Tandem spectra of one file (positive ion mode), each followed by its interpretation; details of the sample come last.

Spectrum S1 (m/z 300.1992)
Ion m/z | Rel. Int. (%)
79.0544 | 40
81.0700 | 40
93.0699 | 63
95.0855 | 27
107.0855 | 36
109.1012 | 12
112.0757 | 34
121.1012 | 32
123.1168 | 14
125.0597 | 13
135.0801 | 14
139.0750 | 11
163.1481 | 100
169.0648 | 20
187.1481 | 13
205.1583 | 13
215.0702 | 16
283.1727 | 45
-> Composition C16H30NO2S+; not identified further. RT 255 s.
Peak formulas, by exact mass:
- m/z 283.1727 C16H27O2S+
- m/z 205.1583 C14H21O+
- m/z 187.1481 C14H19+
- m/z 163.1481 C12H19+
- m/z 139.0750 C8H11O2+
- m/z 135.0801 C9H11O+
- m/z 125.0597 C7H9O2+
- m/z 112.0757 C6H10NO+
- m/z 109.1012 C8H13+
- m/z 107.0855 C8H11+
- m/z 95.0855 C7H11+
- m/z 93.0699 C7H9+
- m/z 81.0700 C6H9+
- m/z 79.0544 C6H7+

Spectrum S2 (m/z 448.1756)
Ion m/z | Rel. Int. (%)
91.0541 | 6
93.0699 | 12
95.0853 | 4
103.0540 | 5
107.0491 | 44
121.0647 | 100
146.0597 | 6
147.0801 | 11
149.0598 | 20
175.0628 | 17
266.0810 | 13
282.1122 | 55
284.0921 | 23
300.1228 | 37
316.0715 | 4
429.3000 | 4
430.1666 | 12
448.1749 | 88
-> Composition C26H26NO6+; not identified further. RT 255 s.
Peak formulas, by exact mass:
- m/z 448.1749 C26H26NO6+ (precursor)
- m/z 300.1228 C17H18NO4+
- m/z 284.0921 C16H14NO4+
- m/z 282.1122 C17H16NO3+
- m/z 266.0810 C16H12NO3+
- m/z 175.0628 C10H9NO2+•
- m/z 149.0598 C9H9O2+
- m/z 147.0801 C10H11O+
- m/z 146.0597 C9H8NO+
- m/z 121.0647 C8H9O+
- m/z 107.0491 C7H7O+
- m/z 103.0540 C8H7+
- m/z 95.0853 C7H11+
- m/z 93.0699 C7H9+
- m/z 91.0541 C7H7+

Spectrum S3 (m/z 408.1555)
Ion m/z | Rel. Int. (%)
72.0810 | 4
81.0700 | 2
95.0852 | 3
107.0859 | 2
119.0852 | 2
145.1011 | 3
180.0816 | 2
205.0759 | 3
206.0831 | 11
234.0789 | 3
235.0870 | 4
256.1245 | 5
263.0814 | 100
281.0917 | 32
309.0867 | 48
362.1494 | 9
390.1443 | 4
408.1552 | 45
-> C22H22N3O5+; most likely C22H21N3O5 as [M+H]+. No structure assigned. RT 256 s.
Peak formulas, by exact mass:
- m/z 408.1552 C22H22N3O5+ (precursor)
- m/z 390.1443 C22H20N3O4+
- m/z 362.1494 C21H20N3O3+
- m/z 309.0867 C17H13N2O4+
- m/z 281.0917 C16H13N2O3+
- m/z 263.0814 C16H11N2O2+
- m/z 206.0831 C14H10N2+•
- m/z 72.0810 C4H10N+
Possible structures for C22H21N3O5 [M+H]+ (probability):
- 23% CC(C)C(NC(=O)c1cc2c([nH]c3ccccc32)c(-c2ccc(CO)o2)n1)C(=O)O (in silico)
- 77% not listed

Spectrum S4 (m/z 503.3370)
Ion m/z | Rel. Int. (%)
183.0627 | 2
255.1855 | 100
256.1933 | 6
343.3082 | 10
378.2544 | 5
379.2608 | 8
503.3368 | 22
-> No annotation. RT 256 s.

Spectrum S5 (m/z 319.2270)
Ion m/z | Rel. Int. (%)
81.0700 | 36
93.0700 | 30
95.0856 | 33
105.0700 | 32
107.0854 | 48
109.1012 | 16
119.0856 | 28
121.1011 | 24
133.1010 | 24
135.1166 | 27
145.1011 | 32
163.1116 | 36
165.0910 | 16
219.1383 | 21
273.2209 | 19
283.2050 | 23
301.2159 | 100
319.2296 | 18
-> Composition C20H31O3+; not identified further. RT 257 s.
Peak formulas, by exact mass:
- m/z 319.2296 C20H31O3+ (precursor)
- m/z 301.2159 C20H29O2+
- m/z 283.2050 C20H27O+
- m/z 273.2209 C19H29O+
- m/z 219.1383 C14H19O2+
- m/z 165.0910 C10H13O2+
- m/z 163.1116 C11H15O+
- m/z 145.1011 C11H13+
- m/z 119.0856 C9H11+
- m/z 109.1012 C8H13+
- m/z 107.0854 C8H11+
- m/z 105.0700 C8H9+
- m/z 95.0856 C7H11+
- m/z 93.0700 C7H9+
- m/z 81.0700 C6H9+

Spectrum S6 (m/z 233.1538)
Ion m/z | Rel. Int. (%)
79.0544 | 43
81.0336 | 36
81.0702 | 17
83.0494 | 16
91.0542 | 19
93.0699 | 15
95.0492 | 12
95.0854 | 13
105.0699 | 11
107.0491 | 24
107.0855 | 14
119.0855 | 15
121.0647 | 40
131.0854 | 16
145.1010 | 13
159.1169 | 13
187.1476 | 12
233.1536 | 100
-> Composition C15H21O2+; not identified further. RT 257 s.
Peak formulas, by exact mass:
- m/z 233.1536 C15H21O2+ (precursor)
- m/z 187.1476 C14H19+
- m/z 159.1169 C12H15+
- m/z 145.1010 C11H13+
- m/z 131.0854 C10H11+
- m/z 121.0647 C8H9O+
- m/z 119.0855 C9H11+
- m/z 107.0855 C8H11+
- m/z 107.0491 C7H7O+
- m/z 105.0699 C8H9+
- m/z 95.0854 C7H11+
- m/z 95.0492 C6H7O+
- m/z 93.0699 C7H9+
- m/z 91.0542 C7H7+
- m/z 83.0494 C5H7O+
- m/z 81.0702 C6H9+
- m/z 81.0336 C5H5O+
- m/z 79.0544 C6H7+

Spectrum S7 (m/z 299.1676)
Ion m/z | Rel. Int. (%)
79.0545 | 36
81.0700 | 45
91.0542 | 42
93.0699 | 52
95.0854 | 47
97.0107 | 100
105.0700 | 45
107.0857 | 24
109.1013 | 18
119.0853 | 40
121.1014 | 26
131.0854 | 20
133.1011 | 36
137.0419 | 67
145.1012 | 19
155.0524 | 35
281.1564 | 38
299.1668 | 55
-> Best ion formula, uncertain: C16H27O3S+. RT 260 s.
Peak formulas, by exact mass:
- m/z 299.1668 C16H27O3S+ (precursor)
- m/z 281.1564 C16H25O2S+
- m/z 155.0524 C8H11OS+
- m/z 145.1012 C11H13+
- m/z 137.0419 C8H9S+
- m/z 131.0854 C10H11+
- m/z 119.0853 C9H11+
- m/z 109.1013 C8H13+
- m/z 107.0857 C8H11+
- m/z 105.0700 C8H9+
- m/z 97.0107 C5H5S+
- m/z 95.0854 C7H11+
- m/z 93.0699 C7H9+
- m/z 91.0542 C7H7+
- m/z 81.0700 C6H9+
- m/z 79.0545 C6H7+

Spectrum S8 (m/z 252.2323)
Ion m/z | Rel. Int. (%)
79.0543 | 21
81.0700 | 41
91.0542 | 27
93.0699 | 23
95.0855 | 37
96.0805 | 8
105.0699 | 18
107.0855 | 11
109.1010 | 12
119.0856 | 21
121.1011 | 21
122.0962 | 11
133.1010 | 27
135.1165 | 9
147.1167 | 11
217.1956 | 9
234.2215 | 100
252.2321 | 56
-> Composition C16H30NO+; not identified further. RT 260 s.
Peak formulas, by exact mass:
- m/z 252.2321 C16H30NO+ (precursor)
- m/z 234.2215 C16H28N+
- m/z 217.1956 C16H25+
- m/z 122.0962 C8H12N+
- m/z 119.0856 C9H11+
- m/z 109.1010 C8H13+
- m/z 107.0855 C8H11+
- m/z 105.0699 C8H9+
- m/z 96.0805 C6H10N+
- m/z 95.0855 C7H11+
- m/z 93.0699 C7H9+
- m/z 91.0542 C7H7+
- m/z 81.0700 C6H9+
- m/z 79.0543 C6H7+

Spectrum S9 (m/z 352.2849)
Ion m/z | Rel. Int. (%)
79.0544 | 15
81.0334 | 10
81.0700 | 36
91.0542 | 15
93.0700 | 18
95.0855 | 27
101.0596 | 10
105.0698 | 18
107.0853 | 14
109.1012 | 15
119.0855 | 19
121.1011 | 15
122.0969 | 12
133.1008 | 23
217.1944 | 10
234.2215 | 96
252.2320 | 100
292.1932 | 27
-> Composition C21H38NO3+; not identified further. RT 262 s.
Peak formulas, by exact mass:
- m/z 252.2320 C16H30NO+
- m/z 234.2215 C16H28N+
- m/z 217.1944 C16H25+
- m/z 122.0969 C8H12N+
- m/z 119.0855 C9H11+
- m/z 109.1012 C8H13+
- m/z 107.0853 C8H11+
- m/z 105.0698 C8H9+
- m/z 101.0596 C5H9O2+
- m/z 95.0855 C7H11+
- m/z 93.0700 C7H9+
- m/z 91.0542 C7H7+
- m/z 81.0700 C6H9+
- m/z 81.0334 C5H5O+
- m/z 79.0544 C6H7+

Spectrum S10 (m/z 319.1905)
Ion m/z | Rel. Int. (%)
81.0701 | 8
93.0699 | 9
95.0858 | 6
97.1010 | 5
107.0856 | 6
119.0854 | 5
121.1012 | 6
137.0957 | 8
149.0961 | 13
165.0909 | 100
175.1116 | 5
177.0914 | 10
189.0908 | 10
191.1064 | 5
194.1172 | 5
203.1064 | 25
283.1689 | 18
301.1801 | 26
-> Composition C19H27O4+; not identified further. RT 262 s.
Peak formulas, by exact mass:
- m/z 301.1801 C19H25O3+
- m/z 283.1689 C19H23O2+
- m/z 203.1064 C13H15O2+
- m/z 191.1064 C12H15O2+
- m/z 189.0908 C12H13O2+
- m/z 177.0914 C11H13O2+
- m/z 175.1116 C12H15O+
- m/z 165.0909 C10H13O2+
- m/z 149.0961 C10H13O+
- m/z 137.0957 C9H13O+
- m/z 119.0854 C9H11+
- m/z 107.0856 C8H11+
- m/z 97.1010 C7H13+
- m/z 95.0858 C7H11+
- m/z 93.0699 C7H9+
- m/z 81.0701 C6H9+

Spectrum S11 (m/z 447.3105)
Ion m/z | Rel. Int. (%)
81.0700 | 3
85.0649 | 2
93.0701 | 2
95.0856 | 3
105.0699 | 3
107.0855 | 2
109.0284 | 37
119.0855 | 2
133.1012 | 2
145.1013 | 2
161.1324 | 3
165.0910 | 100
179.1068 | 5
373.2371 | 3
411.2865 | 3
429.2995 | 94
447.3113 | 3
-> Composition C27H43O5+; not identified further. RT 264 s.
Peak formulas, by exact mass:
- m/z 447.3113 C27H43O5+ (precursor)
- m/z 429.2995 C27H41O4+
- m/z 179.1068 C11H15O2+
- m/z 165.0910 C10H13O2+
- m/z 109.0284 C6H5O2+

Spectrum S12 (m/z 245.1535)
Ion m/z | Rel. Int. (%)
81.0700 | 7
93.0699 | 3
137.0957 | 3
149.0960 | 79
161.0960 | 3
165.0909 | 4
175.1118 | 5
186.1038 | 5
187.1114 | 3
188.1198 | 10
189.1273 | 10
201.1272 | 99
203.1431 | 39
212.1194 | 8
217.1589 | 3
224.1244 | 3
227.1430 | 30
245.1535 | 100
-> Composition C16H21O2+; not identified further. Likely class: Benzopyrans. RT 265 s.
Peak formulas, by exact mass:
- m/z 245.1535 C16H21O2+ (precursor)
- m/z 227.1430 C16H19O+
- m/z 203.1431 C14H19O+
- m/z 201.1272 C14H17O+
- m/z 189.1273 C13H17O+
- m/z 188.1198 C13H16O+•
- m/z 175.1118 C12H15O+
- m/z 149.0960 C10H13O+
- m/z 81.0700 C6H9+

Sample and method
The study covers: Homo sapiens, Solanum lycopersicum
MS platform: Q Exactive
Sample: material: human fecal extract; method: C18 chromatography, positive mode, Q Exactive; extract: 70/30 methanol/water, SPE; group: mixture percent fecal 1_fecal 2_tomato_serum: 100_0_0_0
Data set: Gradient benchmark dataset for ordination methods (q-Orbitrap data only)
